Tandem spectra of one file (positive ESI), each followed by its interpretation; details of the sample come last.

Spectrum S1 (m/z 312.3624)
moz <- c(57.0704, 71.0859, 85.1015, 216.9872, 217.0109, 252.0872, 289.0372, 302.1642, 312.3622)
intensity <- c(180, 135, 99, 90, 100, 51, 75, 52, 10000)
annotation <- c("C4H9+", "C5H11+", "C6H13+", NA, NA, NA, NA, NA, "C21H46N+ (precursor)")
ID: Ion formula C21H46N+; adduct and structure open. Class: Organonitrogen compounds. (p = 0.92). RT 5.8 min.

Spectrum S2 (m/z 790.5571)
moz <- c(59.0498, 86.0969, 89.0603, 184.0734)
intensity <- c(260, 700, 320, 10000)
annotation <- c(NA, "C5H12N+", NA, "C5H15NO4P+")
ID: Likely formula C42H80NO10P ([M+H]+, ion C42H81NO10P+). Class: Glycerophospholipids. (p = 0.92). RT 5.8 min.

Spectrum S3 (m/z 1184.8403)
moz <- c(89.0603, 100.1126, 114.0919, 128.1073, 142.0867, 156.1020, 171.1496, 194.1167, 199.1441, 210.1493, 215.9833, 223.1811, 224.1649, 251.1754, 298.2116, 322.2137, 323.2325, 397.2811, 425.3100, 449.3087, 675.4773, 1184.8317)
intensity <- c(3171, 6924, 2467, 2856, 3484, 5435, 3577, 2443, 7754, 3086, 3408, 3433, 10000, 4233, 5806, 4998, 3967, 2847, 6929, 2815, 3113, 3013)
annotation <- c(NA, "C6H14N+", "C6H12NO+", "C7H14NO+", "C7H12NO2+", "C8H14NO2+", "C9H19N2O+", "C9H14N4O+•", "C10H19N2O2+", "C12H20NO2+", NA, "C13H23N2O+", "C13H22NO2+", "C14H23N2O2+", "C11H24N9O+", "C17H28N3O3+", NA, NA, NA, "C19H41N6O6+", NA, "C62H110N11O11+ (precursor)")
ID: Ion formula C62H110N11O11+; adduct and structure open. (p = 0.92). RT 5.9 min.

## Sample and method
Organism: Mus musculus
Instrument: Thermo Q Exactive HF-X Orbitrap
Study design: Mice carrying the p53 K316P mutation, which shifts p53 toward the cytoplasm, show higher liver lipid levels. Liver lipidomics compared four wild type and four K316P mutant mice to probe the mechanism.
Method: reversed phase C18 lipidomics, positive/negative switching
Material: liver
Extract: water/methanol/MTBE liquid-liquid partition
Genotype: wild type
Strain: C57BL/6J
Data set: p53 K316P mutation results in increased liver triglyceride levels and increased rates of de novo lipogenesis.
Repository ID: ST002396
